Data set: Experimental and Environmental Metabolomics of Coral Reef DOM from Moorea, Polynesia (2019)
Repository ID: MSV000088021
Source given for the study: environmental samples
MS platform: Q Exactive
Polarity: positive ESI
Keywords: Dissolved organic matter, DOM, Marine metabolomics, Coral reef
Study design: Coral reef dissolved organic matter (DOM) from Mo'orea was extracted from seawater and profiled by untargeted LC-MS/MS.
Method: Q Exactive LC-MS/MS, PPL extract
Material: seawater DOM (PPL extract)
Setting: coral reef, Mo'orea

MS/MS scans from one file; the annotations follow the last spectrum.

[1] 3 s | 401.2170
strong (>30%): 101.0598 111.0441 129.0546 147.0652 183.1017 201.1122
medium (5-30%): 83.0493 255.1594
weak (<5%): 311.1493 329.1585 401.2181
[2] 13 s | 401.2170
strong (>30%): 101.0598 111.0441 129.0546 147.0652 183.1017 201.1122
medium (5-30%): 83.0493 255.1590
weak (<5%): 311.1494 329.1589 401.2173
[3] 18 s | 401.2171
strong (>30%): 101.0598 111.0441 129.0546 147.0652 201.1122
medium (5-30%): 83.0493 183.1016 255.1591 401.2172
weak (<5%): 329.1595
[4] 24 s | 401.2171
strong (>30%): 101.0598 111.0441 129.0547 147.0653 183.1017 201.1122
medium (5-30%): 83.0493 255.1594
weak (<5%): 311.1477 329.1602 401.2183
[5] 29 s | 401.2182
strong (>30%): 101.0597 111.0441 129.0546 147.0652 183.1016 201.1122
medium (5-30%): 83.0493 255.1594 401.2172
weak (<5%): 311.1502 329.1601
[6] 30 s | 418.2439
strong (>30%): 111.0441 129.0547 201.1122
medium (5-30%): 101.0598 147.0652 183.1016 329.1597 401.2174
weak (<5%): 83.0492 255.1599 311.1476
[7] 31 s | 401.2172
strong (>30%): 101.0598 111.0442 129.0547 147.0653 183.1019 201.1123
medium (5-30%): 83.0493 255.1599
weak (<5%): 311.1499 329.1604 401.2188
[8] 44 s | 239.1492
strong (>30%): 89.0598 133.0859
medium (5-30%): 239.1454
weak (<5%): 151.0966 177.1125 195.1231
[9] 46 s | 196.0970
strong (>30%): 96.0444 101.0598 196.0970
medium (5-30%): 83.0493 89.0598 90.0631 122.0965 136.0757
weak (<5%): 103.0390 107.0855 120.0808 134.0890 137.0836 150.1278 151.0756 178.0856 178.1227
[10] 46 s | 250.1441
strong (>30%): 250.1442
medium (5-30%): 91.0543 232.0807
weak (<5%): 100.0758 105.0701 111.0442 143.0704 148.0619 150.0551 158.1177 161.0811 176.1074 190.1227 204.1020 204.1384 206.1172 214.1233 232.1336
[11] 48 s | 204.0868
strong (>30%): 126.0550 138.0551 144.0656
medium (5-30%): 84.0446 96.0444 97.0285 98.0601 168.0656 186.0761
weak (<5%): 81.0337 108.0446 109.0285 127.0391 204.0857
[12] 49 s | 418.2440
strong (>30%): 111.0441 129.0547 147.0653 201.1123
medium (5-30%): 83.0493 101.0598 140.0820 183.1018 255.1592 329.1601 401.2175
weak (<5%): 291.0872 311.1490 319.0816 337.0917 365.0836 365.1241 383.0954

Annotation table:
1 (401.2170): Ion formula C20H33O8+; adduct and structure open. Likely class: Carboxylic acids and derivatives.
Peak assignments: 83.0493: C5H7O+; 101.0598: C5H9O2+; 111.0441: C6H7O2+; 129.0546: C6H9O3+; 147.0652: C6H11O4+; 183.1017: C10H15O3+; 201.1122: C10H17O4+; 255.1594: C14H23O4+; 401.2181: C20H33O8+ precursor
2 (401.2170): Ion formula C20H33O8+; adduct and structure open. Likely class: Carboxylic acids and derivatives. (p = 1.00).
Peak assignments: 83.0493: C5H7O+; 101.0598: C5H9O2+; 111.0441: C6H7O2+; 129.0546: C6H9O3+; 147.0652: C6H11O4+; 183.1017: C10H15O3+; 201.1122: C10H17O4+; 255.1590: C14H23O4+; 401.2173: C20H33O8+ precursor
3 (401.2171): Ion formula C20H33O8+; adduct and structure open.
Peak assignments: 83.0493: C5H7O+; 101.0598: C5H9O2+; 111.0441: C6H7O2+; 129.0546: C6H9O3+; 147.0652: C6H11O4+; 183.1016: C10H15O3+; 201.1122: C10H17O4+; 255.1591: C14H23O4+; 401.2172: C20H33O8+ precursor
4 (401.2171): Ion formula C20H33O8+; adduct and structure open. Likely class: Carboxylic acids and derivatives.
Peak assignments: 83.0493: C5H7O+; 101.0598: C5H9O2+; 111.0441: C6H7O2+; 129.0547: C6H9O3+; 147.0653: C6H11O4+; 183.1017: C10H15O3+; 201.1122: C10H17O4+; 255.1594: C14H23O4+; 329.1602: C16H25O7+ (loss of C4H8O); 401.2183: C20H33O8+ precursor
5 (401.2182): Ion formula C20H33O8+; adduct and structure open. Likely class: Carboxylic acids and derivatives. (p = 1.00).
Peak assignments: 83.0493: C5H7O+; 101.0597: C5H9O2+; 111.0441: C6H7O2+; 129.0546: C6H9O3+; 147.0652: C6H11O4+; 183.1016: C10H15O3+; 201.1122: C10H17O4+; 255.1594: C14H23O4+; 329.1601: C16H25O7+ (loss of C4H8O); 401.2172: C20H33O8+ precursor
6 (418.2439): Ion formula C20H36NO8+; adduct and structure open. (p = 1.00).
Peak assignments: 83.0492: C5H7O+; 101.0598: C5H9O2+; 111.0441: C6H7O2+; 129.0547: C6H9O3+; 147.0652: C6H11O4+; 183.1016: C10H15O3+; 201.1122: C10H17O4+; 255.1599: C14H23O4+; 329.1597: C16H25O7+ (loss of C4H11NO); 401.2174: C20H33O8+ (loss of NH3)
7 (401.2172): Ion formula C20H33O8+; adduct and structure open. Likely class: Carboxylic acids and derivatives. (p = 1.00).
Peak assignments: 83.0493: C5H7O+; 101.0598: C5H9O2+; 111.0442: C6H7O2+; 129.0547: C6H9O3+; 147.0653: C6H11O4+; 183.1019: C10H15O3+; 201.1123: C10H17O4+; 255.1599: C14H23O4+; 329.1604: C16H25O7+ (loss of C4H8O); 401.2188: C20H33O8+ precursor
8 (239.1492): Ion formula C10H23O6+; adduct and structure open. Likely class: Organooxygen compounds.
Peak assignments: 89.0598: C4H9O2+; 133.0859: C6H13O3+
9 (196.0970): Ion formula C10H14NO3+; adduct and structure open. (p = 0.99).
Structure candidates for C10H13NO3 [M+H]+, most likely first: 5-(4-oxo-1-pyridinyl)pentanoic acid, O=C(O)CCCCn1ccc(=O)cc1 (13%); O=C([O-])CCCC[n+]1cccc(O)c1 (in silico) (3%); none of these (84%)
Peak assignments: 83.0493: C5H7O+; 89.0598: C4H9O2+; 96.0444: C5H6NO+; 101.0598: C5H9O2+ (loss of C5H5NO); 122.0965: C8H12N+ (loss of C2H2O3); 136.0757: C8H10NO+ (loss of C2H4O2); 196.0970: C10H14NO3+ precursor
10 (250.1441): Ion formula C14H20NO3+; adduct and structure open.
Peak assignments: 91.0543: C7H7+; 100.0758: C5H10NO+; 105.0701: C8H9+; 111.0442: C6H7O2+; 143.0704: C7H11O3+; 150.0551: C8H8NO2+; 158.1177: C8H16NO2+ (loss of C6H4O); 176.1074: C11H14NO+ (loss of C3H6O2); 190.1227: C12H16NO+ (loss of C2H4O2); 204.1020: C12H14NO2+ (loss of C2H6O); 204.1384: C13H18NO+ (loss of CH2O2); 206.1172: C12H16NO2+ (loss of C2H4O); 214.1233: C14H16NO+ (loss of 2 H2O); 232.1336: C14H18NO2+ (loss of H2O); 250.1442: C14H20NO3+ precursor
11 (204.0868): Ion formula C8H14NO5+; adduct and structure open. Likely class: Organooxygen compounds. (p = 1.00).
Peak assignments: 84.0446: C4H6NO+; 96.0444: C5H6NO+; 97.0285: C5H5O2+; 98.0601: C5H8NO+; 109.0285: C6H5O2+ (loss of C2H9NO3); 126.0550: C6H8NO2+ (loss of C2H6O3); 127.0391: C6H7O3+ (loss of C2H7NO2); 138.0551: C7H8NO2+ (loss of CH6O3); 144.0656: C6H10NO3+ (loss of C2H4O2); 168.0656: C8H10NO3+ (loss of 2 H2O); 186.0761: C8H12NO4+ (loss of H2O); 204.0857: C8H14NO5+ precursor
12 (418.2440): Ion formula C20H36NO8+; adduct and structure open. (p = 1.00).
Peak assignments: 83.0493: C5H7O+; 101.0598: C5H9O2+; 111.0441: C6H7O2+; 129.0547: C6H9O3+; 147.0653: C6H11O4+; 183.1018: C10H15O3+; 201.1123: C10H17O4+; 255.1592: C14H23O4+; 329.1601: C16H25O7+ (loss of C4H11NO); 401.2175: C20H33O8+ (loss of NH3)
